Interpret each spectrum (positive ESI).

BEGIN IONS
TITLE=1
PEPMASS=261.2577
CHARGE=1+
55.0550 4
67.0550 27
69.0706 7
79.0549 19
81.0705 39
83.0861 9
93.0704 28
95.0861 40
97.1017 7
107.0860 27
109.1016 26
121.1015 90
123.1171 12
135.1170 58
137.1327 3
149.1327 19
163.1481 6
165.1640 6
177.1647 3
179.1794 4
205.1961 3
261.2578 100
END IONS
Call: Composition C19H33+; not identified further. Elutes at 349 s.
Assigned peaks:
m/z 55.0550 C4H7+
m/z 67.0550 C5H7+
m/z 69.0706 C5H9+
m/z 79.0549 C6H7+
m/z 81.0705 C6H9+
m/z 83.0861 C6H11+
m/z 93.0704 C7H9+
m/z 95.0861 C7H11+
m/z 97.1017 C7H13+
m/z 107.0860 C8H11+
m/z 109.1016 C8H13+
m/z 121.1015 C9H13+
m/z 123.1171 C9H15+
m/z 135.1170 C10H15+
m/z 149.1327 C11H17+
m/z 163.1481 C12H19+ (C7H14 lost)
m/z 165.1640 C12H21+ (C7H12 lost)
m/z 179.1794 C13H23+ (C6H10 lost)
m/z 261.2578 C19H33+ (precursor)

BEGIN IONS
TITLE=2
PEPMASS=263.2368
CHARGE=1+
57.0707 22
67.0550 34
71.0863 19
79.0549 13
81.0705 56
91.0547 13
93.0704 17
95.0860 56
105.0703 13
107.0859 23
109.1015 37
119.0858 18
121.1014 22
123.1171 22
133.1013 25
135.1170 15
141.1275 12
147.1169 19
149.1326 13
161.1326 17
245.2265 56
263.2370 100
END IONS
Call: Composition C18H31O+; not identified further. Class: Fatty Acyls. Elutes at 355 s.
Assigned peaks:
m/z 57.0707 C4H9+
m/z 67.0550 C5H7+
m/z 71.0863 C5H11+
m/z 79.0549 C6H7+
m/z 81.0705 C6H9+
m/z 91.0547 C7H7+
m/z 93.0704 C7H9+
m/z 95.0860 C7H11+
m/z 105.0703 C8H9+
m/z 107.0859 C8H11+
m/z 109.1015 C8H13+
m/z 119.0858 C9H11+
m/z 121.1014 C9H13+
m/z 123.1171 C9H15+
m/z 133.1013 C10H13+
m/z 135.1170 C10H15+
m/z 141.1275 C9H17O+
m/z 147.1169 C11H15+
m/z 149.1326 C11H17+
m/z 161.1326 C12H17+
m/z 245.2265 C18H29+ (H2O lost)
m/z 263.2370 C18H31O+ (precursor)

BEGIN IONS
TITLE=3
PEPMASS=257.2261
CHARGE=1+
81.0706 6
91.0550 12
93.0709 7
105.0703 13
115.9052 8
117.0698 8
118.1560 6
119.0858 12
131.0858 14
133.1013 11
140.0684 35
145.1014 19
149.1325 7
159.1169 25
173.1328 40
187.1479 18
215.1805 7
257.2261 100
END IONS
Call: Composition C19H29+; not identified further. Elutes at 352 s.
Ranked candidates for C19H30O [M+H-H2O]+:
nonadeca-4,8,10,13,16-pentaen-7-ol, CCC=CCC=CCC=CC=CC(O)CC=CCCC: 0.17
CCC=CCC(O)C=CC=CCC=CCC=CCCC (in silico): 0.07
not listed: 0.76
Assigned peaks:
m/z 81.0706 C6H9+
m/z 91.0550 C7H7+
m/z 93.0709 C7H9+
m/z 105.0703 C8H9+
m/z 117.0698 C9H9+
m/z 119.0858 C9H11+
m/z 131.0858 C10H11+
m/z 133.1013 C10H13+
m/z 145.1014 C11H13+
m/z 149.1325 C11H17+
m/z 159.1169 C12H15+ (C7H14 lost)
m/z 173.1328 C13H17+ (C6H12 lost)
m/z 187.1479 C14H19+ (C5H10 lost)
m/z 215.1805 C16H23+ (C3H6 lost)
m/z 257.2261 C19H29+ (precursor)

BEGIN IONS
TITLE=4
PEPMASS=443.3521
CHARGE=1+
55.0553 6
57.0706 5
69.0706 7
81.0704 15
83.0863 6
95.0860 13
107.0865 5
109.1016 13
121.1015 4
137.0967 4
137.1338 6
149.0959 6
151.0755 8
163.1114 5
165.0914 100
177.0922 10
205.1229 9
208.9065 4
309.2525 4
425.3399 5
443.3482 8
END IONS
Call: Composition C29H47O3+; not identified further. Class: Prenol lipids. Elutes at 356 s.
Assigned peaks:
m/z 55.0553 C4H7+
m/z 57.0706 C4H9+
m/z 69.0706 C5H9+
m/z 81.0704 C6H9+
m/z 83.0863 C6H11+
m/z 95.0860 C7H11+
m/z 107.0865 C8H11+
m/z 109.1016 C8H13+
m/z 121.1015 C9H13+
m/z 137.1338 C10H17+
m/z 149.0959 C10H13O+
m/z 151.0755 C9H11O2+
m/z 163.1114 C11H15O+
m/z 165.0914 C10H13O2+
m/z 177.0922 C11H13O2+
m/z 205.1229 C13H17O2+
m/z 443.3482 C29H47O3+ (precursor)

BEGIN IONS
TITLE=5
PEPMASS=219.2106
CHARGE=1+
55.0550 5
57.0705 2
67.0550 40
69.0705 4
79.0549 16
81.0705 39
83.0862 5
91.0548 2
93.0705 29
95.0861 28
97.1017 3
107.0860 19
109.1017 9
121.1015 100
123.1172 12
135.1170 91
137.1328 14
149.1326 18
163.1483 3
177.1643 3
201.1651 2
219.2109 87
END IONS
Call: Composition C16H27+; not identified further. Elutes at 350 s.
Assigned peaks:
m/z 55.0550 C4H7+
m/z 67.0550 C5H7+
m/z 69.0705 C5H9+
m/z 79.0549 C6H7+
m/z 81.0705 C6H9+
m/z 83.0862 C6H11+
m/z 93.0705 C7H9+
m/z 95.0861 C7H11+
m/z 107.0860 C8H11+
m/z 109.1017 C8H13+
m/z 121.1015 C9H13+ (C7H14 lost)
m/z 123.1172 C9H15+ (C7H12 lost)
m/z 135.1170 C10H15+ (C6H12 lost)
m/z 137.1328 C10H17+ (C6H10 lost)
m/z 149.1326 C11H17+ (C5H10 lost)
m/z 219.2109 C16H27+ (precursor)

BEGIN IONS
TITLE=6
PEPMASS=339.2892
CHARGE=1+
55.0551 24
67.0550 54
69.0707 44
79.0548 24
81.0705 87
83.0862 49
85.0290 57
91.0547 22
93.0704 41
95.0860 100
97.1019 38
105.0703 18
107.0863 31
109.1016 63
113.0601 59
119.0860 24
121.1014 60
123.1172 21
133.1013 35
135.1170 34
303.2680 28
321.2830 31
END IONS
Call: Composition C21H39O3+; not identified further. Elutes at 364 s.
Assigned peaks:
m/z 55.0551 C4H7+
m/z 67.0550 C5H7+
m/z 69.0707 C5H9+
m/z 79.0548 C6H7+
m/z 81.0705 C6H9+
m/z 83.0862 C6H11+
m/z 85.0290 C4H5O2+
m/z 91.0547 C7H7+
m/z 93.0704 C7H9+
m/z 95.0860 C7H11+
m/z 97.1019 C7H13+
m/z 105.0703 C8H9+
m/z 107.0863 C8H11+
m/z 109.1016 C8H13+
m/z 113.0601 C6H9O2+
m/z 119.0860 C9H11+
m/z 121.1014 C9H13+
m/z 123.1172 C9H15+
m/z 133.1013 C10H13+
m/z 135.1170 C10H15+

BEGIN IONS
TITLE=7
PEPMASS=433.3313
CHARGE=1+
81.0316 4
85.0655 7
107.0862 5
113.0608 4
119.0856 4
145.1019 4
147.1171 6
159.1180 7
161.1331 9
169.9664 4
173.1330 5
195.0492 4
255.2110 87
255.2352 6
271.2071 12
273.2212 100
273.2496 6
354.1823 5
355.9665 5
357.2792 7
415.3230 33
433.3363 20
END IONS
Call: Composition C27H45O4+; not identified further. Elutes at 347 s.
Assigned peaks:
m/z 85.0655 C5H9O+
m/z 107.0862 C8H11+
m/z 113.0608 C6H9O2+
m/z 119.0856 C9H11+
m/z 145.1019 C11H13+
m/z 147.1171 C11H15+
m/z 159.1180 C12H15+
m/z 161.1331 C12H17+
m/z 173.1330 C13H17+
m/z 255.2110 C19H27+
m/z 271.2071 C19H27O+
m/z 273.2212 C19H29O+
m/z 357.2792 C24H37O2+ (C3H8O2 lost)
m/z 415.3230 C27H43O3+ (H2O lost)
m/z 433.3363 C27H45O4+ (precursor)

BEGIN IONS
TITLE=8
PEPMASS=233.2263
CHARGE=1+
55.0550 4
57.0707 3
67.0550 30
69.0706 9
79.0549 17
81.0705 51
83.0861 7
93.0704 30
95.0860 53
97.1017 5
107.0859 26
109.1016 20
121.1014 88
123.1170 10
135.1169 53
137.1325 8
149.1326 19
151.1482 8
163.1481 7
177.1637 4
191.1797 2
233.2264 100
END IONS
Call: Composition C17H29+; not identified further. Elutes at 348 s.
Assigned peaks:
m/z 55.0550 C4H7+
m/z 67.0550 C5H7+
m/z 69.0706 C5H9+
m/z 79.0549 C6H7+
m/z 81.0705 C6H9+
m/z 83.0861 C6H11+
m/z 93.0704 C7H9+
m/z 95.0860 C7H11+
m/z 97.1017 C7H13+
m/z 107.0859 C8H11+
m/z 109.1016 C8H13+
m/z 121.1014 C9H13+
m/z 123.1170 C9H15+
m/z 135.1169 C10H15+ (C7H14 lost)
m/z 137.1325 C10H17+ (C7H12 lost)
m/z 149.1326 C11H17+ (C6H12 lost)
m/z 151.1482 C11H19+ (C6H10 lost)
m/z 163.1481 C12H19+ (C5H10 lost)
m/z 177.1637 C13H21+ (C4H8 lost)
m/z 233.2264 C17H29+ (precursor)

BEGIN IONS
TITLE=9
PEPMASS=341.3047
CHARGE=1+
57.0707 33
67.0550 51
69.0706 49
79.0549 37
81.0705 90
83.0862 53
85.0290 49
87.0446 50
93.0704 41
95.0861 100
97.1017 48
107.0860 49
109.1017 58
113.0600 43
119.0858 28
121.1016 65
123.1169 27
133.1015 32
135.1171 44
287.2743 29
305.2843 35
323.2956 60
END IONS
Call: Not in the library, but it fragments like FA 22:1 offset by +1.9793 = +O -CH2. Ion C21H41O3+, neutral C21H40O3. Treat the relationship as a lead only. Elutes at 357 s.
Assigned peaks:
m/z 57.0707 C4H9+
m/z 67.0550 C5H7+
m/z 69.0706 C5H9+
m/z 79.0549 C6H7+
m/z 81.0705 C6H9+
m/z 83.0862 C6H11+
m/z 85.0290 C4H5O2+
m/z 87.0446 C4H7O2+
m/z 93.0704 C7H9+
m/z 95.0861 C7H11+
m/z 97.1017 C7H13+
m/z 107.0860 C8H11+
m/z 109.1017 C8H13+
m/z 113.0600 C6H9O2+
m/z 121.1016 C9H13+
m/z 123.1169 C9H15+
m/z 135.1171 C10H15+
m/z 305.2843 C21H37O+ (2 H2O lost)
m/z 323.2956 C21H39O2+ (H2O lost)

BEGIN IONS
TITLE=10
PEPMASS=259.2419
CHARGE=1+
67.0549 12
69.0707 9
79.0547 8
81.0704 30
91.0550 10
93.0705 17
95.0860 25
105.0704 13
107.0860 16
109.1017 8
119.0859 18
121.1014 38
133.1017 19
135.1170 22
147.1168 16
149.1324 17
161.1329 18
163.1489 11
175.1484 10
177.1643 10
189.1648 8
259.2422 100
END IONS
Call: Composition C19H31+; not identified further. Elutes at 368 s.
Assigned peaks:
m/z 67.0549 C5H7+
m/z 69.0707 C5H9+
m/z 79.0547 C6H7+
m/z 81.0704 C6H9+
m/z 91.0550 C7H7+
m/z 93.0705 C7H9+
m/z 95.0860 C7H11+
m/z 105.0704 C8H9+
m/z 107.0860 C8H11+
m/z 109.1017 C8H13+
m/z 119.0859 C9H11+
m/z 121.1014 C9H13+
m/z 133.1017 C10H13+
m/z 135.1170 C10H15+
m/z 147.1168 C11H15+
m/z 149.1324 C11H17+
m/z 161.1329 C12H17+ (C7H14 lost)
m/z 163.1489 C12H19+ (C7H12 lost)
m/z 175.1484 C13H19+ (C6H12 lost)
m/z 177.1643 C13H21+ (C6H10 lost)
m/z 189.1648 C14H21+ (C5H10 lost)
m/z 259.2422 C19H31+ (precursor)

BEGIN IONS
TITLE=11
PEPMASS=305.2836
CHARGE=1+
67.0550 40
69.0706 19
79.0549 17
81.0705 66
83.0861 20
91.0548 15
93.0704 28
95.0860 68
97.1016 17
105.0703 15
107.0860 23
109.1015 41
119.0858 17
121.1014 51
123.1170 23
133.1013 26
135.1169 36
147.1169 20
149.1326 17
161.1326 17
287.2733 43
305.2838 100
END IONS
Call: Composition C21H37O+; not identified further. May be an in-source fragment of scan 9. Elutes at 356 s.
Assigned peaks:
m/z 67.0550 C5H7+
m/z 69.0706 C5H9+
m/z 79.0549 C6H7+
m/z 81.0705 C6H9+
m/z 83.0861 C6H11+
m/z 91.0548 C7H7+
m/z 93.0704 C7H9+
m/z 95.0860 C7H11+
m/z 97.1016 C7H13+
m/z 105.0703 C8H9+
m/z 107.0860 C8H11+
m/z 109.1015 C8H13+
m/z 119.0858 C9H11+
m/z 121.1014 C9H13+
m/z 123.1170 C9H15+
m/z 133.1013 C10H13+
m/z 135.1169 C10H15+
m/z 147.1169 C11H15+
m/z 149.1326 C11H17+
m/z 161.1326 C12H17+
m/z 287.2733 C21H35+ (H2O lost)
m/z 305.2838 C21H37O+ (precursor)

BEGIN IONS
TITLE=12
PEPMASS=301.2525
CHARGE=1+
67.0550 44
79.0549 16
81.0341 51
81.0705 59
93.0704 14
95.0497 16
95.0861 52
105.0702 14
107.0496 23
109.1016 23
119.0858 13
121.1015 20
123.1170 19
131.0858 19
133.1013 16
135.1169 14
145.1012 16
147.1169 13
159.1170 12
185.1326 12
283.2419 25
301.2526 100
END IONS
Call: Composition C21H33O+; not identified further. Elutes at 351 s.
Ranked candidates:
2-[(1E,8Z,11Z)-heptadeca-1,8,11-trienyl]furan, CCCCCC=CCC=CCCCCCC=Cc1ccco1 as [M+H]+: 0.44
1,4-Epoxy-16-hydroxyheneicos-1,3,12,14-tetraene, CCCCCC(O)C=CC=CCCCCCCCc1ccco1 as [M+H-H2O]+: 0.09
not listed: 0.47
Assigned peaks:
m/z 67.0550 C5H7+
m/z 79.0549 C6H7+
m/z 81.0341 C5H5O+
m/z 81.0705 C6H9+
m/z 93.0704 C7H9+
m/z 95.0497 C6H7O+
m/z 95.0861 C7H11+
m/z 105.0702 C8H9+
m/z 107.0496 C7H7O+
m/z 109.1016 C8H13+
m/z 119.0858 C9H11+
m/z 121.1015 C9H13+
m/z 123.1170 C9H15+
m/z 131.0858 C10H11+
m/z 133.1013 C10H13+
m/z 135.1169 C10H15+
m/z 145.1012 C11H13+
m/z 147.1169 C11H15+
m/z 159.1170 C12H15+
m/z 185.1326 C14H17+
m/z 283.2419 C21H31+ (H2O lost)
m/z 301.2526 C21H33O+ (precursor)

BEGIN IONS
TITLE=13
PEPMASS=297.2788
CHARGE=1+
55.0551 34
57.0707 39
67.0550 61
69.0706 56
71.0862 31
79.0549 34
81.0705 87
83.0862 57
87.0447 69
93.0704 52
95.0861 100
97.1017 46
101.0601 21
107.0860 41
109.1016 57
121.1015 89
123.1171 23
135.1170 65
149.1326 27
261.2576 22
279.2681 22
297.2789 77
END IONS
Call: Ion C19H37O2+, likely [M+H]+ of C19H36O2; structure open. Elutes at 349 s.
Assigned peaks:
m/z 55.0551 C4H7+
m/z 57.0707 C4H9+
m/z 67.0550 C5H7+
m/z 69.0706 C5H9+
m/z 71.0862 C5H11+
m/z 79.0549 C6H7+
m/z 81.0705 C6H9+
m/z 83.0862 C6H11+
m/z 87.0447 C4H7O2+
m/z 93.0704 C7H9+
m/z 95.0861 C7H11+
m/z 97.1017 C7H13+
m/z 101.0601 C5H9O2+
m/z 107.0860 C8H11+
m/z 109.1016 C8H13+
m/z 121.1015 C9H13+
m/z 123.1171 C9H15+
m/z 135.1170 C10H15+
m/z 149.1326 C11H17+
m/z 261.2576 C19H33+ (2 H2O lost)
m/z 279.2681 C19H35O+ (H2O lost)
m/z 297.2789 C19H37O2+ (precursor)

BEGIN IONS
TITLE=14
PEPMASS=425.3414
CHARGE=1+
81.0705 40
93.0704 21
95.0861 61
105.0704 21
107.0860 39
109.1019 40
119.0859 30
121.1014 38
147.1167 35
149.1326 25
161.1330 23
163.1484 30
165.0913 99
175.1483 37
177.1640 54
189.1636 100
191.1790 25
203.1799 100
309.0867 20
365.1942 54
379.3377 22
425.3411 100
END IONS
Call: Composition C29H45O2+; not identified further. Elutes at 361 s.
Ranked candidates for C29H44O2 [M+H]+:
CC1CCCC2(C)CCC3(C)C(=CC=C4C5(C)CCCC(C)(C(=O)O)C5CCC43C)C12: 0.08
CC1=CCCC2(C)C1CCC1(C)C2CC=C2C3CC(C)(C)CCC3(C(=O)O)CCC21C (in silico): 0.06
CC1=CCCC2(C)C1CCC1(C)C2CC=C2C3C(C)C(C)CCC3(C(=O)O)CCC21C (in silico): 0.03
not listed: 0.83
Assigned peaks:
m/z 81.0705 C6H9+
m/z 93.0704 C7H9+
m/z 95.0861 C7H11+
m/z 105.0704 C8H9+
m/z 107.0860 C8H11+
m/z 109.1019 C8H13+
m/z 119.0859 C9H11+
m/z 121.1014 C9H13+
m/z 147.1167 C11H15+
m/z 149.1326 C11H17+
m/z 161.1330 C12H17+
m/z 163.1484 C12H19+
m/z 165.0913 C10H13O2+
m/z 175.1483 C13H19+
m/z 177.1640 C13H21+
m/z 189.1636 C14H21+
m/z 191.1790 C14H23+
m/z 203.1799 C15H23+
m/z 379.3377 C28H43+ (CH2O2 lost)
m/z 425.3411 C29H45O2+ (precursor)

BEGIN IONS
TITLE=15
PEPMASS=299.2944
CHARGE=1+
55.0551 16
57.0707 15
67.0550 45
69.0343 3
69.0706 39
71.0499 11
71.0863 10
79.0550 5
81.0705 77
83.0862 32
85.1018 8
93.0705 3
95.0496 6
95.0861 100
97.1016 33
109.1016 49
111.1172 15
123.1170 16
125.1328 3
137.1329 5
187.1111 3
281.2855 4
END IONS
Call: Ion C19H39O2+, likely [M+H]+ of C19H38O2; structure open. Elutes at 371 s.
Ranked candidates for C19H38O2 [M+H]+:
nonadec-10-ene-1,2-diol, CCCCCCCCC=CCCCCCCCC(O)CO: 0.07
10-hydroxynonadecan-2-one, CCCCCCCCCC(O)CCCCCCCC(C)=O: 0.05
not listed: 0.88
Assigned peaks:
m/z 55.0551 C4H7+
m/z 57.0707 C4H9+
m/z 67.0550 C5H7+
m/z 69.0706 C5H9+
m/z 71.0499 C4H7O+
m/z 71.0863 C5H11+
m/z 79.0550 C6H7+
m/z 81.0705 C6H9+
m/z 83.0862 C6H11+
m/z 85.1018 C6H13+
m/z 95.0861 C7H11+
m/z 97.1016 C7H13+
m/z 109.1016 C8H13+
m/z 111.1172 C8H15+
m/z 123.1170 C9H15+
m/z 137.1329 C10H17+

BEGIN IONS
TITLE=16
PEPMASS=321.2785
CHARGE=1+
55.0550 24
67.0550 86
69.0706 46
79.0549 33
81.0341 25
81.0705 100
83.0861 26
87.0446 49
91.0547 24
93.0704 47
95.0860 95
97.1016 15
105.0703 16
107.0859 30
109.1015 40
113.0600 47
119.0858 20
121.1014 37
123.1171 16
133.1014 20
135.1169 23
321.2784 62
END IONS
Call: Composition C21H37O2+; not identified further. Elutes at 363 s.
Assigned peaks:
m/z 55.0550 C4H7+
m/z 67.0550 C5H7+
m/z 69.0706 C5H9+
m/z 79.0549 C6H7+
m/z 81.0341 C5H5O+
m/z 81.0705 C6H9+
m/z 83.0861 C6H11+
m/z 87.0446 C4H7O2+
m/z 91.0547 C7H7+
m/z 93.0704 C7H9+
m/z 95.0860 C7H11+
m/z 97.1016 C7H13+
m/z 105.0703 C8H9+
m/z 107.0859 C8H11+
m/z 109.1015 C8H13+
m/z 113.0600 C6H9O2+
m/z 119.0858 C9H11+
m/z 121.1014 C9H13+
m/z 123.1171 C9H15+
m/z 133.1014 C10H13+
m/z 135.1169 C10H15+
m/z 321.2784 C21H37O2+ (precursor)

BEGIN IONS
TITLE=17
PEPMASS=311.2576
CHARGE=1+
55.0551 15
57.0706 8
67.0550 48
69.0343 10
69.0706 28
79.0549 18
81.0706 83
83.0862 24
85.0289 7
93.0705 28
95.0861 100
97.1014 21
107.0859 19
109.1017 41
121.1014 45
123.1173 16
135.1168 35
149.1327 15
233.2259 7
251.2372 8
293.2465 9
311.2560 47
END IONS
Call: Composition C19H35O3+; not identified further. Class: Fatty Acyls. Elutes at 357 s.
Assigned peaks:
m/z 55.0551 C4H7+
m/z 57.0706 C4H9+
m/z 67.0550 C5H7+
m/z 69.0343 C4H5O+
m/z 69.0706 C5H9+
m/z 79.0549 C6H7+
m/z 81.0706 C6H9+
m/z 83.0862 C6H11+
m/z 85.0289 C4H5O2+
m/z 93.0705 C7H9+
m/z 95.0861 C7H11+
m/z 97.1014 C7H13+
m/z 107.0859 C8H11+
m/z 109.1017 C8H13+
m/z 121.1014 C9H13+
m/z 123.1173 C9H15+
m/z 135.1168 C10H15+
m/z 149.1327 C11H17+
m/z 251.2372 C17H31O+ (C2H4O2 lost)
m/z 311.2560 C19H35O3+ (precursor)

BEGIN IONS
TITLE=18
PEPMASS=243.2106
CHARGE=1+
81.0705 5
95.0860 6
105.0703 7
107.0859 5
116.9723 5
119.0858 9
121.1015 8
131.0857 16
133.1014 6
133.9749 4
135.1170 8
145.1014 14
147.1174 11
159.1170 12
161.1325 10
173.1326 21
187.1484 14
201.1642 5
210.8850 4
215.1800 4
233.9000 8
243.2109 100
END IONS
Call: Composition C18H27+; not identified further. Elutes at 369 s.
Ranked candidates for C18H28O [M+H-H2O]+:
CCC=CCC=CCC=CC=CC(O)CC=CCC (in silico): 0.04
CCC=CCC=CC=CC(O)CC=CCC=CCC (in silico): 0.03
CCC=CCC=CCC=CCC=CC=CC(O)CC (in silico): 0.03
not listed: 0.90
Assigned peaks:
m/z 81.0705 C6H9+
m/z 95.0860 C7H11+
m/z 105.0703 C8H9+
m/z 107.0859 C8H11+
m/z 119.0858 C9H11+
m/z 121.1015 C9H13+
m/z 131.0857 C10H11+
m/z 133.1014 C10H13+
m/z 135.1170 C10H15+
m/z 145.1014 C11H13+ (C7H14 lost)
m/z 147.1174 C11H15+ (C7H12 lost)
m/z 159.1170 C12H15+ (C6H12 lost)
m/z 161.1325 C12H17+ (C6H10 lost)
m/z 173.1326 C13H17+ (C5H10 lost)
m/z 187.1484 C14H19+ (C4H8 lost)
m/z 201.1642 C15H21+ (C3H6 lost)
m/z 215.1800 C16H23+ (C2H4 lost)
m/z 243.2109 C18H27+ (precursor)

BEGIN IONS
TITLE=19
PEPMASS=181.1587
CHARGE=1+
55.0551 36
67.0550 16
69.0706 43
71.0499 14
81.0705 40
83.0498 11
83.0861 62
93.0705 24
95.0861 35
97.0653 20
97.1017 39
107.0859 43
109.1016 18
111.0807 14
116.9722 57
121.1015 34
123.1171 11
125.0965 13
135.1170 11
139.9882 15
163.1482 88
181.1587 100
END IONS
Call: Composition C12H21O+; not identified further. Elutes at 347 s.
Assigned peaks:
m/z 55.0551 C4H7+
m/z 67.0550 C5H7+
m/z 69.0706 C5H9+
m/z 71.0499 C4H7O+
m/z 81.0705 C6H9+
m/z 83.0498 C5H7O+ (C7H14 lost)
m/z 83.0861 C6H11+ (C6H10O lost)
m/z 93.0705 C7H9+ (C5H12O lost)
m/z 95.0861 C7H11+ (C5H10O lost)
m/z 97.0653 C6H9O+ (C6H12 lost)
m/z 97.1017 C7H13+ (C5H8O lost)
m/z 107.0859 C8H11+ (C4H10O lost)
m/z 109.1016 C8H13+ (C4H8O lost)
m/z 111.0807 C7H11O+ (C5H10 lost)
m/z 121.1015 C9H13+ (C3H8O lost)
m/z 123.1171 C9H15+ (C3H6O lost)
m/z 125.0965 C8H13O+ (C4H8 lost)
m/z 135.1170 C10H15+ (C2H6O lost)
m/z 163.1482 C12H19+ (H2O lost)
m/z 181.1587 C12H21O+ (precursor)

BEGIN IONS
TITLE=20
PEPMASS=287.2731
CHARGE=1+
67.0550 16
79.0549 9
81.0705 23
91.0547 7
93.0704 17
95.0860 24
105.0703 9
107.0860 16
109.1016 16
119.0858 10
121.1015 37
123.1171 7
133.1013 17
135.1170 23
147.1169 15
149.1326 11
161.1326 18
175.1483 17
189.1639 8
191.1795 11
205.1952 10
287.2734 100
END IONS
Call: Composition C21H35+; not identified further. Elutes at 356 s.
Assigned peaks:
m/z 67.0550 C5H7+
m/z 79.0549 C6H7+
m/z 81.0705 C6H9+
m/z 91.0547 C7H7+
m/z 93.0704 C7H9+
m/z 95.0860 C7H11+
m/z 105.0703 C8H9+
m/z 107.0860 C8H11+
m/z 109.1016 C8H13+
m/z 119.0858 C9H11+
m/z 121.1015 C9H13+
m/z 123.1171 C9H15+
m/z 133.1013 C10H13+
m/z 135.1170 C10H15+
m/z 147.1169 C11H15+
m/z 149.1326 C11H17+
m/z 161.1326 C12H17+
m/z 175.1483 C13H19+
m/z 189.1639 C14H21+ (C7H14 lost)
m/z 191.1795 C14H23+ (C7H12 lost)
m/z 205.1952 C15H25+ (C6H10 lost)
m/z 287.2734 C21H35+ (precursor)

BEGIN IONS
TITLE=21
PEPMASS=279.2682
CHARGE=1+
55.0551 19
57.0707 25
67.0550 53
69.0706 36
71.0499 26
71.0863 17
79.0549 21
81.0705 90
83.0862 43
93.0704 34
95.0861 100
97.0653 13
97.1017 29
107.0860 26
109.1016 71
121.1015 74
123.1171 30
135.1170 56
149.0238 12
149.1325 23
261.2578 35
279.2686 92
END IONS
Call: Composition C19H35O+; not identified further. Elutes at 350 s.
Assigned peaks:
m/z 55.0551 C4H7+
m/z 57.0707 C4H9+
m/z 67.0550 C5H7+
m/z 69.0706 C5H9+
m/z 71.0499 C4H7O+
m/z 71.0863 C5H11+
m/z 79.0549 C6H7+
m/z 81.0705 C6H9+
m/z 83.0862 C6H11+
m/z 93.0704 C7H9+
m/z 95.0861 C7H11+
m/z 97.0653 C6H9O+
m/z 97.1017 C7H13+
m/z 107.0860 C8H11+
m/z 109.1016 C8H13+
m/z 121.1015 C9H13+
m/z 123.1171 C9H15+
m/z 135.1170 C10H15+
m/z 149.1325 C11H17+
m/z 261.2578 C19H33+ (H2O lost)
m/z 279.2686 C19H35O+ (precursor)

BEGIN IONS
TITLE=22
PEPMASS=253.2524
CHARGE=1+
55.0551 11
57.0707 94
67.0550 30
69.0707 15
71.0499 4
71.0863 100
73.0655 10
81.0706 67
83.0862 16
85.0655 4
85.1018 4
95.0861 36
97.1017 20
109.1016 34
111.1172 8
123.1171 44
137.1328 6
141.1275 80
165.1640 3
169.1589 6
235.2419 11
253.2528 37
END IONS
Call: Composition C17H33O+; not identified further. Class: Fatty Acyls. Elutes at 357 s.
Assigned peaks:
m/z 55.0551 C4H7+
m/z 57.0707 C4H9+
m/z 67.0550 C5H7+
m/z 69.0707 C5H9+
m/z 71.0863 C5H11+
m/z 73.0655 C4H9O+
m/z 81.0706 C6H9+
m/z 83.0862 C6H11+
m/z 95.0861 C7H11+
m/z 97.1017 C7H13+
m/z 109.1016 C8H13+
m/z 111.1172 C8H15+
m/z 123.1171 C9H15+
m/z 137.1328 C10H17+
m/z 141.1275 C9H17O+
m/z 169.1589 C11H21O+ (C6H12 lost)
m/z 235.2419 C17H31+ (H2O lost)
m/z 253.2528 C17H33O+ (precursor)

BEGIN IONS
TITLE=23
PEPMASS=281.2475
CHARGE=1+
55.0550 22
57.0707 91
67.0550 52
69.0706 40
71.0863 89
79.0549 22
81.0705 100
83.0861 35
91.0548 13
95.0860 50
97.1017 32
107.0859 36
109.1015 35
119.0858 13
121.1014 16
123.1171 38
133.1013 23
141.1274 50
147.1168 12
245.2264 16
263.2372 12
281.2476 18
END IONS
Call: Composition C18H33O2+; not identified further. Class: Fatty Acyls. Elutes at 355 s.
Assigned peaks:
m/z 55.0550 C4H7+
m/z 57.0707 C4H9+
m/z 67.0550 C5H7+
m/z 69.0706 C5H9+
m/z 71.0863 C5H11+
m/z 79.0549 C6H7+
m/z 81.0705 C6H9+
m/z 83.0861 C6H11+
m/z 91.0548 C7H7+
m/z 95.0860 C7H11+
m/z 97.1017 C7H13+
m/z 107.0859 C8H11+
m/z 109.1015 C8H13+
m/z 119.0858 C9H11+
m/z 121.1014 C9H13+
m/z 123.1171 C9H15+
m/z 133.1013 C10H13+
m/z 141.1274 C9H17O+
m/z 147.1168 C11H15+
m/z 245.2264 C18H29+ (2 H2O lost)
m/z 263.2372 C18H31O+ (H2O lost)
m/z 281.2476 C18H33O2+ (precursor)

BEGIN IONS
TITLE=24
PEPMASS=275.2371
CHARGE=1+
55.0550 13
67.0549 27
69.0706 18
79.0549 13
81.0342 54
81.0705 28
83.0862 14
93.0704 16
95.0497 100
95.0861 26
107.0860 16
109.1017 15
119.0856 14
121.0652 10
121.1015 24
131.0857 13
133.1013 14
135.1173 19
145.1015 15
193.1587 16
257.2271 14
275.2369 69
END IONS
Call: Composition C19H31O+; not identified further. Elutes at 368 s.
Assigned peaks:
m/z 55.0550 C4H7+
m/z 67.0549 C5H7+
m/z 69.0706 C5H9+
m/z 79.0549 C6H7+
m/z 81.0342 C5H5O+
m/z 81.0705 C6H9+
m/z 83.0862 C6H11+
m/z 93.0704 C7H9+
m/z 95.0497 C6H7O+
m/z 95.0861 C7H11+
m/z 107.0860 C8H11+
m/z 109.1017 C8H13+
m/z 119.0856 C9H11+
m/z 121.0652 C8H9O+
m/z 121.1015 C9H13+
m/z 131.0857 C10H11+
m/z 133.1013 C10H13+
m/z 135.1173 C10H15+
m/z 145.1015 C11H13+
m/z 193.1587 C13H21O+ (C6H10 lost)
m/z 257.2271 C19H29+ (H2O lost)
m/z 275.2369 C19H31O+ (precursor)

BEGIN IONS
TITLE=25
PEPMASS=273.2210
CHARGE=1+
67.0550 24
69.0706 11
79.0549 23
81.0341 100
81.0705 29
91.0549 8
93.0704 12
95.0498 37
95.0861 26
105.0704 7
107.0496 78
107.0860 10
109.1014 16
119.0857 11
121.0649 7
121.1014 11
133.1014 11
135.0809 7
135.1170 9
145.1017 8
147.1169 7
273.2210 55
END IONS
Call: Composition C19H29O+; not identified further. Elutes at 357 s.
Assigned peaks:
m/z 67.0550 C5H7+
m/z 69.0706 C5H9+
m/z 79.0549 C6H7+
m/z 81.0341 C5H5O+
m/z 81.0705 C6H9+
m/z 91.0549 C7H7+
m/z 93.0704 C7H9+
m/z 95.0498 C6H7O+
m/z 95.0861 C7H11+
m/z 105.0704 C8H9+
m/z 107.0496 C7H7O+
m/z 107.0860 C8H11+
m/z 109.1014 C8H13+
m/z 119.0857 C9H11+
m/z 121.0649 C8H9O+
m/z 121.1014 C9H13+
m/z 133.1014 C10H13+
m/z 135.0809 C9H11O+
m/z 135.1170 C10H15+
m/z 145.1017 C11H13+
m/z 147.1169 C11H15+
m/z 273.2210 C19H29O+ (precursor)

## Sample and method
Species: Homo sapiens
Instrument: Q Exactive
Sample: clinical group: rheumatoid arthritis; time: visit T3; treatment: anti-inflammatory diet; extract: methanol-water (1:1); method: C18 reverse phase, ESI positive, Q Exactive; material: feces
Dataset: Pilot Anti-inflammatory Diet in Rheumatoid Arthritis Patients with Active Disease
Tags: rheumatoid arthritis, diet
Repository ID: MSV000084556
